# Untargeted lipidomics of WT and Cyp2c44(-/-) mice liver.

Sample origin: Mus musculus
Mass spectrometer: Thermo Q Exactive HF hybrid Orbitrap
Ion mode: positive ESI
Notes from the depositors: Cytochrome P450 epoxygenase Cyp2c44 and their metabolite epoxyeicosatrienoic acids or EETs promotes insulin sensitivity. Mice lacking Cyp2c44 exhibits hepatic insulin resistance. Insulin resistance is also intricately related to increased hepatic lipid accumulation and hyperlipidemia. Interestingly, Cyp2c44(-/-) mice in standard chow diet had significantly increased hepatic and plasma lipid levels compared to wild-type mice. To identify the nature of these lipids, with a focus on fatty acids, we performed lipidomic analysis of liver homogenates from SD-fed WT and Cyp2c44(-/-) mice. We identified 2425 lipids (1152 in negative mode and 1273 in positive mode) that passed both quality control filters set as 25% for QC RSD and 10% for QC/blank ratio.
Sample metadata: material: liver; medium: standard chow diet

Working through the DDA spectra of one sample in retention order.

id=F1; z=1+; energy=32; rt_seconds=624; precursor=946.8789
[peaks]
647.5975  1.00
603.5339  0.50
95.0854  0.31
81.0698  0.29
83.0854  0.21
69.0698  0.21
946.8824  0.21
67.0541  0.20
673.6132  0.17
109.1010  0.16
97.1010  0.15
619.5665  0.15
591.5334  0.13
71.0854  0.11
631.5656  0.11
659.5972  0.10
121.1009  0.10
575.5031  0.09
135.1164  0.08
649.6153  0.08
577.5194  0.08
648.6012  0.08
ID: triacylglycerol; TG 57:2; C60H112O6; [M+NH4]+. Sum composition; the individual chains are not resolved.
Peak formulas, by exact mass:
  67.0541: C5H7+
  69.0698: C5H9+
  71.0854: C5H11+
  81.0698: C6H9+
  83.0854: C6H11+
  95.0854: C7H11+
  97.1010: C7H13+
  109.1010: C8H13+
  135.1164: C10H15+
  575.5031: C37H67O4+
  577.5194: C37H69O4+
  591.5334: C38H71O4+
  603.5339: C39H71O4+
  619.5665: C40H75O4+
  631.5656: C41H75O4+
  647.5975: C42H79O4+
  649.6153: C42H81O4+
  659.5972: C43H79O4+
  673.6132: C44H81O4+
  946.8824: C60H116NO6+ precursor

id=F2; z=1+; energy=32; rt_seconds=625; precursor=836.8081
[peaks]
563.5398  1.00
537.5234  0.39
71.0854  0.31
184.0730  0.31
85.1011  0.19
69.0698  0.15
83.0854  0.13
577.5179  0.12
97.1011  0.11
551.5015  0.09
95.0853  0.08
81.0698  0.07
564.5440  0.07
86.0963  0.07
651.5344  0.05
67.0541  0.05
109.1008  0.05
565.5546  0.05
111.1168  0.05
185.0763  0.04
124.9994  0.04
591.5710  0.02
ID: Formula only (level 4): ion C53H106NO5+; adduct uncertain.
Peak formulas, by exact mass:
  67.0541: C5H7+
  69.0698: C5H9+
  71.0854: C5H11+
  81.0698: C6H9+
  83.0854: C6H11+
  85.1011: C6H13+
  86.0963: C5H12N+
  95.0853: C7H11+
  97.1011: C7H13+
  109.1008: C8H13+
  111.1168: C8H15+
  184.0730: C9H12O4+•
  537.5234: C35H69O3+
  551.5015: C35H67O4+
  563.5398: C37H71O3+
  565.5546: C37H73O3+

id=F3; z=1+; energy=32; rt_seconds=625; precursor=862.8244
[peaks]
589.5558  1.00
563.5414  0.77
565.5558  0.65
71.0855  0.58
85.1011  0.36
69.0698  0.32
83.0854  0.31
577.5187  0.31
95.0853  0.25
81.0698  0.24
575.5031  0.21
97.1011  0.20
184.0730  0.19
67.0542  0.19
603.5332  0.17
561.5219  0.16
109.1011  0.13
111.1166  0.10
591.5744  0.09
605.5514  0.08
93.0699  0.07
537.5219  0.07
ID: C55H108NO5+; most likely C55H104O5 as [M+NH4]+. No structure assigned. Likely class: Glycerolipids. Confidence 0.95.
Peak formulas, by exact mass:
  67.0542: C5H7+
  69.0698: C5H9+
  71.0855: C5H11+
  81.0698: C6H9+
  83.0854: C6H11+
  85.1011: C6H13+
  93.0699: C7H9+
  95.0853: C7H11+
  97.1011: C7H13+
  109.1011: C8H13+
  111.1166: C8H15+
  184.0730: C9H12O4+•
  537.5219: C35H69O3+
  561.5219: C37H69O3+
  563.5414: C37H71O3+
  565.5558: C37H73O3+
  577.5187: C37H69O4+
  589.5558: C39H73O3+
  605.5514: C39H73O4+

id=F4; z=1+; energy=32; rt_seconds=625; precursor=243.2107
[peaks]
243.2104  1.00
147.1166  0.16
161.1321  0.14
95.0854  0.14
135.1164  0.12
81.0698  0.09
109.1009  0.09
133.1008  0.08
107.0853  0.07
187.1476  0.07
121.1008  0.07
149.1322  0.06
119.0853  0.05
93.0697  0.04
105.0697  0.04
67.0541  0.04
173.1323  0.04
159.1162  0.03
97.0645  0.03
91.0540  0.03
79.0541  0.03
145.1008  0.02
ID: The ion is C18H27+. Confidence 1.00.
Peak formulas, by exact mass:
  67.0541: C5H7+
  79.0541: C6H7+
  81.0698: C6H9+
  91.0540: C7H7+
  93.0697: C7H9+
  95.0854: C7H11+
  105.0697: C8H9+
  107.0853: C8H11+
  109.1009: C8H13+
  119.0853: C9H11+
  133.1008: C10H13+
  135.1164: C10H15+
  145.1008: C11H13+ (C7H14 lost)
  147.1166: C11H15+ (C7H12 lost)
  149.1322: C11H17+ (C7H10 lost)
  159.1162: C12H15+ (C6H12 lost)
  161.1321: C12H17+ (C6H10 lost)
  173.1323: C13H17+ (C5H10 lost)
  187.1476: C14H19+ (C4H8 lost)
  243.2104: C18H27+ precursor

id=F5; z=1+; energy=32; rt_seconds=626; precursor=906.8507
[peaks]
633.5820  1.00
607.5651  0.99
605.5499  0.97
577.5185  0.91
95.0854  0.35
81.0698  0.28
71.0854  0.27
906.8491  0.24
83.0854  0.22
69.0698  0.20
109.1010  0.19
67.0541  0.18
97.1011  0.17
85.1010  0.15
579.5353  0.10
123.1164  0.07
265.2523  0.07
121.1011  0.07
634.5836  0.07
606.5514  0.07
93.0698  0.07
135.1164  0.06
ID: Lipid: TG 54:1 (C57H108O6, [M+NH4]+).
Peak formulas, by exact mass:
  67.0541: C5H7+
  69.0698: C5H9+
  71.0854: C5H11+
  81.0698: C6H9+
  83.0854: C6H11+
  85.1010: C6H13+
  93.0698: C7H9+
  95.0854: C7H11+
  97.1011: C7H13+
  109.1010: C8H13+
  135.1164: C10H15+
  265.2523: C18H33O+
  577.5185: C37H69O4+
  579.5353: C37H71O4+
  605.5499: C39H73O4+
  607.5651: C39H75O4+
  633.5820: C41H77O4+
  906.8491: C57H112NO6+ precursor

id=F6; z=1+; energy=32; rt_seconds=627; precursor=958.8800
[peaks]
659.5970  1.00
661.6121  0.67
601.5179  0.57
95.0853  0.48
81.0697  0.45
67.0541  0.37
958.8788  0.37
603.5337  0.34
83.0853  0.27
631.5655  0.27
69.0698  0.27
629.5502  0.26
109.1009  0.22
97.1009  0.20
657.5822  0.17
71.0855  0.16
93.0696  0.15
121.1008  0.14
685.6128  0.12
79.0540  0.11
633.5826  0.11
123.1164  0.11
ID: Lipid: TG 58:3 (C61H112O6, [M+NH4]+).
Peak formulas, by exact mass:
  67.0541: C5H7+
  69.0698: C5H9+
  71.0855: C5H11+
  79.0540: C6H7+
  81.0697: C6H9+
  83.0853: C6H11+
  93.0696: C7H9+
  95.0853: C7H11+
  97.1009: C7H13+
  109.1009: C8H13+
  601.5179: C39H69O4+
  603.5337: C39H71O4+
  629.5502: C41H73O4+
  631.5655: C41H75O4+
  633.5826: C41H77O4+
  657.5822: C43H77O4+
  659.5970: C43H79O4+
  661.6121: C43H81O4+
  685.6128: C45H81O4+
  958.8788: C61H116NO6+ precursor

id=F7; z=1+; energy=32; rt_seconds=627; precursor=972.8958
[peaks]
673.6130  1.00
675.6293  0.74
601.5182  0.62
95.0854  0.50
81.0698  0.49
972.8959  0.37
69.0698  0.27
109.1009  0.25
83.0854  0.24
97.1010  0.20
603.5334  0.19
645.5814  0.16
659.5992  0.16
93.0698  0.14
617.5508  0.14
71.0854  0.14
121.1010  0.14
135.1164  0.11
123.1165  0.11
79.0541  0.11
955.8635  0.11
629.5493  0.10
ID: triacylglycerol; TG 59:3; C62H114O6; [M+NH4]+.
Peak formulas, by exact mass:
  69.0698: C5H9+
  71.0854: C5H11+
  79.0541: C6H7+
  81.0698: C6H9+
  83.0854: C6H11+
  93.0698: C7H9+
  95.0854: C7H11+
  97.1010: C7H13+
  109.1009: C8H13+
  135.1164: C10H15+
  601.5182: C39H69O4+
  603.5334: C39H71O4+
  617.5508: C40H73O4+
  629.5493: C41H73O4+
  645.5814: C42H77O4+
  659.5992: C43H79O4+
  673.6130: C44H81O4+
  675.6293: C44H83O4+
  955.8635: C62H115O6+ (NH3 lost)
  972.8959: C62H118NO6+ precursor

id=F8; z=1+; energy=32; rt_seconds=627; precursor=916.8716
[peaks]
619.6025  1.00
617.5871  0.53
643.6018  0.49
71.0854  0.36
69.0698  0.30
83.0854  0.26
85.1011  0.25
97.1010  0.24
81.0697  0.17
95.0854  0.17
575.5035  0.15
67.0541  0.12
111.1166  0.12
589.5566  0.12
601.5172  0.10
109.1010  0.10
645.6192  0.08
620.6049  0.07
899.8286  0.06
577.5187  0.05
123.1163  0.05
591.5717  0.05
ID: Best ion formula, uncertain: C59H114NO5+.
Peak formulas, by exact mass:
  67.0541: C5H7+
  69.0698: C5H9+
  71.0854: C5H11+
  81.0697: C6H9+
  83.0854: C6H11+
  85.1011: C6H13+
  95.0854: C7H11+
  97.1010: C7H13+
  109.1010: C8H13+
  111.1166: C8H15+
  575.5035: C37H67O4+
  577.5187: C37H69O4+
  589.5566: C39H73O3+
  591.5717: C39H75O3+
  617.5871: C41H77O3+
  619.6025: C41H79O3+
  643.6018: C43H79O3+
  645.6192: C43H81O3+

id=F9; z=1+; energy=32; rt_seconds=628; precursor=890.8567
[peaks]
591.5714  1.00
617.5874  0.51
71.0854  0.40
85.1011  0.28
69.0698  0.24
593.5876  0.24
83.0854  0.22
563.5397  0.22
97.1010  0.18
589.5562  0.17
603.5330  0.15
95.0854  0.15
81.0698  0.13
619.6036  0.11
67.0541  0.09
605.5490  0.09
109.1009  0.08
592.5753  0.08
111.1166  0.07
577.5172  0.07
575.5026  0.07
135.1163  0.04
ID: Best ion formula, uncertain: C57H112NO5+.
Peak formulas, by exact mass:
  67.0541: C5H7+
  69.0698: C5H9+
  71.0854: C5H11+
  81.0698: C6H9+
  83.0854: C6H11+
  85.1011: C6H13+
  95.0854: C7H11+
  97.1010: C7H13+
  109.1009: C8H13+
  111.1166: C8H15+
  135.1163: C10H15+
  563.5397: C37H71O3+
  577.5172: C37H69O4+
  589.5562: C39H73O3+
  591.5714: C39H75O3+
  593.5876: C39H77O3+
  605.5490: C39H73O4+
  617.5874: C41H77O3+
  619.6036: C41H79O3+

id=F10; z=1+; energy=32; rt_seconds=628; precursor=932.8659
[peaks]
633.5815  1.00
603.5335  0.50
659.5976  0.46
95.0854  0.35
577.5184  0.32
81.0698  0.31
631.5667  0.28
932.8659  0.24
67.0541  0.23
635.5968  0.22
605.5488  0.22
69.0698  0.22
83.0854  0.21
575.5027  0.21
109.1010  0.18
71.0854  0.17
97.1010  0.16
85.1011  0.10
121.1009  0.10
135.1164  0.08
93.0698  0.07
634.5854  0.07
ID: Level 3: TG 56:2 | C59H110O6 | [M+NH4]+.
Peak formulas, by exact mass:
  67.0541: C5H7+
  69.0698: C5H9+
  71.0854: C5H11+
  81.0698: C6H9+
  83.0854: C6H11+
  85.1011: C6H13+
  93.0698: C7H9+
  95.0854: C7H11+
  97.1010: C7H13+
  109.1010: C8H13+
  135.1164: C10H15+
  575.5027: C37H67O4+
  577.5184: C37H69O4+
  603.5335: C39H71O4+
  605.5488: C39H73O4+
  631.5667: C41H75O4+
  633.5815: C41H77O4+
  635.5968: C41H79O4+
  659.5976: C43H79O4+
  932.8659: C59H114NO6+ precursor

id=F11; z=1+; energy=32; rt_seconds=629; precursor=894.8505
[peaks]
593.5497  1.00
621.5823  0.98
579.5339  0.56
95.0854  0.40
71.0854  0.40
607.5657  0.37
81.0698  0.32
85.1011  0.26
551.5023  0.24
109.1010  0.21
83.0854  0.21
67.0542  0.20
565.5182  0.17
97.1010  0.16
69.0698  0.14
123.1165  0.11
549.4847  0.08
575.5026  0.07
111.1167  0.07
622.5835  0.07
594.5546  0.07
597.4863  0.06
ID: triacylglycerol; TG 53:0; C56H108O6; [M+NH4]+.
Peak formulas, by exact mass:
  67.0542: C5H7+
  69.0698: C5H9+
  71.0854: C5H11+
  81.0698: C6H9+
  83.0854: C6H11+
  85.1011: C6H13+
  95.0854: C7H11+
  97.1010: C7H13+
  109.1010: C8H13+
  111.1167: C8H15+
  551.5023: C35H67O4+
  565.5182: C36H69O4+
  579.5339: C37H71O4+
  593.5497: C38H73O4+
  607.5657: C39H75O4+
  621.5823: C40H77O4+

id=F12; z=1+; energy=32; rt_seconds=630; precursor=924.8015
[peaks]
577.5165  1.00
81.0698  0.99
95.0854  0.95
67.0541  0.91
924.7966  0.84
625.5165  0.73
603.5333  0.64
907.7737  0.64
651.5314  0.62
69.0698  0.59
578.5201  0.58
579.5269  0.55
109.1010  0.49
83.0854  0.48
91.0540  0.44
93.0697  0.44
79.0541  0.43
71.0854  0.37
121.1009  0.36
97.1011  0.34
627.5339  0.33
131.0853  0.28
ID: [M+NH4]+ of TG 56:6, C59H102O6 (rule-based lipid annotation).
Peak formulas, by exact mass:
  67.0541: C5H7+
  69.0698: C5H9+
  71.0854: C5H11+
  79.0541: C6H7+
  81.0698: C6H9+
  83.0854: C6H11+
  91.0540: C7H7+
  93.0697: C7H9+
  95.0854: C7H11+
  97.1011: C7H13+
  109.1010: C8H13+
  131.0853: C10H11+
  577.5165: C37H69O4+
  603.5333: C39H71O4+
  625.5165: C41H69O4+
  627.5339: C41H71O4+
  651.5314: C43H71O4+
  907.7737: C59H103O6+ (NH3 lost)
  924.7966: C59H106NO6+ precursor

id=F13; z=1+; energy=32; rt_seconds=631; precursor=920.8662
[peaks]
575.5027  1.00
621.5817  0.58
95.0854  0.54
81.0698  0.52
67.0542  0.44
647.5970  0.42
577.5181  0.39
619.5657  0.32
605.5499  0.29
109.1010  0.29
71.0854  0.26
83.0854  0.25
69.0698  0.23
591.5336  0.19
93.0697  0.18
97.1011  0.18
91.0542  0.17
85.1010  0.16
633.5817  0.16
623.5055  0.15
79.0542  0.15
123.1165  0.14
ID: Lipid: TG 55:1 (C58H110O6, [M+NH4]+).
Peak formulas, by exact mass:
  67.0542: C5H7+
  69.0698: C5H9+
  71.0854: C5H11+
  79.0542: C6H7+
  81.0698: C6H9+
  83.0854: C6H11+
  85.1010: C6H13+
  91.0542: C7H7+
  93.0697: C7H9+
  95.0854: C7H11+
  97.1011: C7H13+
  109.1010: C8H13+
  577.5181: C37H69O4+
  591.5336: C38H71O4+
  605.5499: C39H73O4+
  619.5657: C40H75O4+
  621.5817: C40H77O4+
  633.5817: C41H77O4+
  647.5970: C42H79O4+

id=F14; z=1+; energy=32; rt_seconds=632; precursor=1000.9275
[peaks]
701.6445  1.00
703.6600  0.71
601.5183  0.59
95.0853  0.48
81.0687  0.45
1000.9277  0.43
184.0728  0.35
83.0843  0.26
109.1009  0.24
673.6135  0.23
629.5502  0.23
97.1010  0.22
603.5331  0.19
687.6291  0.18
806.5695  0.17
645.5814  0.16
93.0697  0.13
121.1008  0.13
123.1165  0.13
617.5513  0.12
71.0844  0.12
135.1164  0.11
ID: triacylglycerol; TG 61:3; C64H118O6; [M+NH4]+.
Peak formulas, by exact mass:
  71.0844: C5H11+
  81.0687: C6H9+
  83.0843: C6H11+
  93.0697: C7H9+
  95.0853: C7H11+
  97.1010: C7H13+
  109.1009: C8H13+
  135.1164: C10H15+
  601.5183: C39H69O4+
  603.5331: C39H71O4+
  617.5513: C40H73O4+
  629.5502: C41H73O4+
  645.5814: C42H77O4+
  673.6135: C44H81O4+
  687.6291: C45H83O4+
  701.6445: C46H85O4+
  703.6600: C46H87O4+
  1000.9277: C64H122NO6+ precursor

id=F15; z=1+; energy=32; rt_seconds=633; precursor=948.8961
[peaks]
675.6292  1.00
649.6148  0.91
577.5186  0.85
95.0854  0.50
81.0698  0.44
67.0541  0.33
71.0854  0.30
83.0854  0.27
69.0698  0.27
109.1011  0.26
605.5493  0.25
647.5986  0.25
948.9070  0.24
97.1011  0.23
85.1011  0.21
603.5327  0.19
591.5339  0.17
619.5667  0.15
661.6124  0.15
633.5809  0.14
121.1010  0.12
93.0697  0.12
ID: Lipid: TG 57:1 (C60H114O6, [M+NH4]+).
Peak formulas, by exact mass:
  67.0541: C5H7+
  69.0698: C5H9+
  71.0854: C5H11+
  81.0698: C6H9+
  83.0854: C6H11+
  85.1011: C6H13+
  93.0697: C7H9+
  95.0854: C7H11+
  97.1011: C7H13+
  109.1011: C8H13+
  577.5186: C37H69O4+
  591.5339: C38H71O4+
  605.5493: C39H73O4+
  619.5667: C40H75O4+
  633.5809: C41H77O4+
  647.5986: C42H79O4+
  649.6148: C42H81O4+
  661.6124: C43H81O4+
  675.6292: C44H83O4+

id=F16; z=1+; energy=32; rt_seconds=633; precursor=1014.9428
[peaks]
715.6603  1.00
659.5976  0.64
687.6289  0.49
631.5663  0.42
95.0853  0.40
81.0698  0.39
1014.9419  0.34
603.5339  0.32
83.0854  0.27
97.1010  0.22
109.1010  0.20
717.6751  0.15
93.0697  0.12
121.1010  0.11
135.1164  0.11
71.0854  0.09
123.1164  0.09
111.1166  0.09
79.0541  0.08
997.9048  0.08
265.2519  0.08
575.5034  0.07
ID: triacylglycerol; TG 62:3; C65H120O6; [M+NH4]+.
Peak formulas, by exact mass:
  71.0854: C5H11+
  79.0541: C6H7+
  81.0698: C6H9+
  83.0854: C6H11+
  93.0697: C7H9+
  95.0853: C7H11+
  97.1010: C7H13+
  109.1010: C8H13+
  111.1166: C8H15+
  135.1164: C10H15+
  265.2519: C18H33O+
  575.5034: C37H67O4+
  603.5339: C39H71O4+
  631.5663: C41H75O4+
  659.5976: C43H79O4+
  687.6289: C45H83O4+
  715.6603: C47H87O4+
  717.6751: C47H89O4+
  1014.9419: C65H124NO6+ precursor

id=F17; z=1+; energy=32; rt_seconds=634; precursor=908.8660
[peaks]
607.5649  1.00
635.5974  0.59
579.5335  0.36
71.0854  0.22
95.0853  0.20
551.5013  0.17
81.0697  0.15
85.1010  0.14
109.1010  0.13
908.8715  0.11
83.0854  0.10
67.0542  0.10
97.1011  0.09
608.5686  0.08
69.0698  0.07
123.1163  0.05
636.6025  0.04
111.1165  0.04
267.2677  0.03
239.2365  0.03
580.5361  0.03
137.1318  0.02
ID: [M+NH4]+ of TG 54:0, C57H110O6 (rule-based lipid annotation).
Peak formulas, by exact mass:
  67.0542: C5H7+
  69.0698: C5H9+
  71.0854: C5H11+
  81.0697: C6H9+
  83.0854: C6H11+
  85.1010: C6H13+
  95.0853: C7H11+
  97.1011: C7H13+
  109.1010: C8H13+
  551.5013: C35H67O4+
  579.5335: C37H71O4+
  607.5649: C39H75O4+
  635.5974: C41H79O4+
  908.8715: C57H114NO6+ precursor

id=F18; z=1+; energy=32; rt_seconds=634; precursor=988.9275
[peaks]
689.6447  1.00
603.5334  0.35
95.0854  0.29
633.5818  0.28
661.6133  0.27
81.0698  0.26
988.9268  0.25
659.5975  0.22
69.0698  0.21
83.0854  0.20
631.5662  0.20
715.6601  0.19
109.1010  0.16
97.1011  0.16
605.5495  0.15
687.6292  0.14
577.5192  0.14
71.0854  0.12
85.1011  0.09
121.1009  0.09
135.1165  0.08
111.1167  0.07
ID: triacylglycerol; TG 60:2; C63H118O6; [M+NH4]+. Sum composition; the individual chains are not resolved.
Peak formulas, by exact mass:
  69.0698: C5H9+
  71.0854: C5H11+
  81.0698: C6H9+
  83.0854: C6H11+
  85.1011: C6H13+
  95.0854: C7H11+
  97.1011: C7H13+
  109.1010: C8H13+
  111.1167: C8H15+
  135.1165: C10H15+
  577.5192: C37H69O4+
  603.5334: C39H71O4+
  605.5495: C39H73O4+
  631.5662: C41H75O4+
  633.5818: C41H77O4+
  659.5975: C43H79O4+
  661.6133: C43H81O4+
  687.6292: C45H83O4+
  689.6447: C45H85O4+
  715.6601: C47H87O4+
  988.9268: C63H122NO6+ precursor

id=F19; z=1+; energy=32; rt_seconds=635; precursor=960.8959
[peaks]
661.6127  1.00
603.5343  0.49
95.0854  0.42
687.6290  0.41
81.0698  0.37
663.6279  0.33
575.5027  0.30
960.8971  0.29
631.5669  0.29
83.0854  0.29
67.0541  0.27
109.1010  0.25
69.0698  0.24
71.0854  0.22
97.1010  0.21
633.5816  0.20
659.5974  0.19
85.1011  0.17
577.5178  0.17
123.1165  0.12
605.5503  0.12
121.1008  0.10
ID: Level 3: TG 58:2 | C61H114O6 | [M+NH4]+.
Peak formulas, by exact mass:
  67.0541: C5H7+
  69.0698: C5H9+
  71.0854: C5H11+
  81.0698: C6H9+
  83.0854: C6H11+
  85.1011: C6H13+
  95.0854: C7H11+
  97.1010: C7H13+
  109.1010: C8H13+
  575.5027: C37H67O4+
  577.5178: C37H69O4+
  603.5343: C39H71O4+
  605.5503: C39H73O4+
  631.5669: C41H75O4+
  633.5816: C41H77O4+
  659.5974: C43H79O4+
  661.6127: C43H81O4+
  663.6279: C43H83O4+
  687.6290: C45H83O4+
  960.8971: C61H118NO6+ precursor

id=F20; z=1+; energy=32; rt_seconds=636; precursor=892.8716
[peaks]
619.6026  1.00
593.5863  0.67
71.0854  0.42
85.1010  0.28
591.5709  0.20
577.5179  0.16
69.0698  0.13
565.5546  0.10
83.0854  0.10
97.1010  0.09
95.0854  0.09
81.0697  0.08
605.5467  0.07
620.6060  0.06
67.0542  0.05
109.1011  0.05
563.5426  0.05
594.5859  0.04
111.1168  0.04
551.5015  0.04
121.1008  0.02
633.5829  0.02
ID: Best ion formula, uncertain: C57H114NO5+.
Peak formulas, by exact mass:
  67.0542: C5H7+
  69.0698: C5H9+
  71.0854: C5H11+
  81.0697: C6H9+
  83.0854: C6H11+
  85.1010: C6H13+
  95.0854: C7H11+
  97.1010: C7H13+
  109.1011: C8H13+
  563.5426: C37H71O3+
  565.5546: C37H73O3+
  591.5709: C39H75O3+
  593.5863: C39H77O3+
  619.6026: C41H79O3+

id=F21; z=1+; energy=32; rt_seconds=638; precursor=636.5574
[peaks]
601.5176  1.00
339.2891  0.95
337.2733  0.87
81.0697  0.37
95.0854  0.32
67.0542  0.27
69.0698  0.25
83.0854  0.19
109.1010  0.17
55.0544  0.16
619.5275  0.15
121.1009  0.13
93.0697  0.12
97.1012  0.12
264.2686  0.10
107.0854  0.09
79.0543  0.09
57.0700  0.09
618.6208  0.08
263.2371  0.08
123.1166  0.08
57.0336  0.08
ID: Fragments are those of a diacylglycerol. Mass fits DG 18:1_18:2, C39H70O5, as [M+NH4]+.
Peak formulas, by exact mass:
  55.0544: C4H7+
  57.0336: C3H5O+
  57.0700: C4H9+
  67.0542: C5H7+
  69.0698: C5H9+
  79.0543: C6H7+
  81.0697: C6H9+
  83.0854: C6H11+
  93.0697: C7H9+
  95.0854: C7H11+
  97.1012: C7H13+
  107.0854: C8H11+
  109.1010: C8H13+
  263.2371: C18H31O+
  264.2686: C18H34N+
  337.2733: C21H37O3+
  339.2891: C21H39O3+
  601.5176: C39H69O4+ (H2O + NH3 lost)
  619.5275: C39H71O5+ (NH3 lost)

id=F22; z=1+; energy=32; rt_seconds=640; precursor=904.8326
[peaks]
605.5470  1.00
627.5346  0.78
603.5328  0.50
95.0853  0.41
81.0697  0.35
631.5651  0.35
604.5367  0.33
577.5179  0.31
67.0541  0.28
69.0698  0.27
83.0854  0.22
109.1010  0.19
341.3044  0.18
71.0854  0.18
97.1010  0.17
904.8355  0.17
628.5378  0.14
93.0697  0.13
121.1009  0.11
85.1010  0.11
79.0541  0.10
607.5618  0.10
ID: Level 3: TG 54:2 | C57H106O6 | [M+NH4]+.
Peak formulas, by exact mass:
  67.0541: C5H7+
  69.0698: C5H9+
  71.0854: C5H11+
  79.0541: C6H7+
  81.0697: C6H9+
  83.0854: C6H11+
  85.1010: C6H13+
  93.0697: C7H9+
  95.0853: C7H11+
  97.1010: C7H13+
  109.1010: C8H13+
  341.3044: C21H41O3+
  577.5179: C37H69O4+
  603.5328: C39H71O4+
  605.5470: C39H73O4+
  607.5618: C39H75O4+
  631.5651: C41H75O4+
  904.8355: C57H110NO6+ precursor

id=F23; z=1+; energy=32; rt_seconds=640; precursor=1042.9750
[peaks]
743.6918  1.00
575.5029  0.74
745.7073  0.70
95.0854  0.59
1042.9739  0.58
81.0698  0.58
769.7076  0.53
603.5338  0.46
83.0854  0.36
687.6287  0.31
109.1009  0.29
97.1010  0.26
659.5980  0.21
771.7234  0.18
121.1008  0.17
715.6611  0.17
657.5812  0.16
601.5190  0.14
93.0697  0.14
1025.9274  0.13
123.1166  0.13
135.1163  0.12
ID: Best ion formula, uncertain: C67H128NO6+.
Peak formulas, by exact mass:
  81.0698: C6H9+
  83.0854: C6H11+
  93.0697: C7H9+
  95.0854: C7H11+
  97.1010: C7H13+
  109.1009: C8H13+
  135.1163: C10H15+
  575.5029: C37H67O4+
  601.5190: C39H69O4+
  603.5338: C39H71O4+
  657.5812: C43H77O4+
  659.5980: C43H79O4+
  687.6287: C45H83O4+
  715.6611: C47H87O4+
  743.6918: C49H91O4+
  745.7073: C49H93O4+
  769.7076: C51H93O4+
  771.7234: C51H95O4+
  1042.9739: C67H128NO6+ precursor

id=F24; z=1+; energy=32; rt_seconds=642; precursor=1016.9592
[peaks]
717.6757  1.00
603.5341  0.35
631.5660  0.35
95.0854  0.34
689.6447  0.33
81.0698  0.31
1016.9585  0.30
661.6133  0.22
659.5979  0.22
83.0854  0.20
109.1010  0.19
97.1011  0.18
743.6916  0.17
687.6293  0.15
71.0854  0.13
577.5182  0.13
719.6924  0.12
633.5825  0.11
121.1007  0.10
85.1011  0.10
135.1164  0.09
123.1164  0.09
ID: Level 3: TG 62:2 | C65H122O6 | [M+NH4]+. Sum composition; the individual chains are not resolved.
Peak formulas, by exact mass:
  71.0854: C5H11+
  81.0698: C6H9+
  83.0854: C6H11+
  85.1011: C6H13+
  95.0854: C7H11+
  97.1011: C7H13+
  109.1010: C8H13+
  135.1164: C10H15+
  577.5182: C37H69O4+
  603.5341: C39H71O4+
  631.5660: C41H75O4+
  633.5825: C41H77O4+
  659.5979: C43H79O4+
  661.6133: C43H81O4+
  687.6293: C45H83O4+
  689.6447: C45H85O4+
  717.6757: C47H89O4+
  719.6924: C47H91O4+
  743.6916: C49H91O4+
  1016.9585: C65H126NO6+ precursor

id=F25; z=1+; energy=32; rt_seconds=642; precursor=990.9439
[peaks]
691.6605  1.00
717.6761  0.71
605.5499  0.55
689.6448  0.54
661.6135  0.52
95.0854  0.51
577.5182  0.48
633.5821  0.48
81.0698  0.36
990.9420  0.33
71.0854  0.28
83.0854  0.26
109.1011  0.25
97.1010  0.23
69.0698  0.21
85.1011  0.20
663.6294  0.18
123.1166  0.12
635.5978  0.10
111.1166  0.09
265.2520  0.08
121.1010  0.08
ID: triacylglycerol; TG 60:1; C63H120O6; [M+NH4]+.
Peak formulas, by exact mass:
  69.0698: C5H9+
  71.0854: C5H11+
  81.0698: C6H9+
  83.0854: C6H11+
  85.1011: C6H13+
  95.0854: C7H11+
  97.1010: C7H13+
  109.1011: C8H13+
  111.1166: C8H15+
  265.2520: C18H33O+
  577.5182: C37H69O4+
  605.5499: C39H73O4+
  633.5821: C41H77O4+
  635.5978: C41H79O4+
  661.6135: C43H81O4+
  663.6294: C43H83O4+
  689.6448: C45H85O4+
  691.6605: C45H87O4+
  717.6761: C47H89O4+
  990.9420: C63H124NO6+ precursor
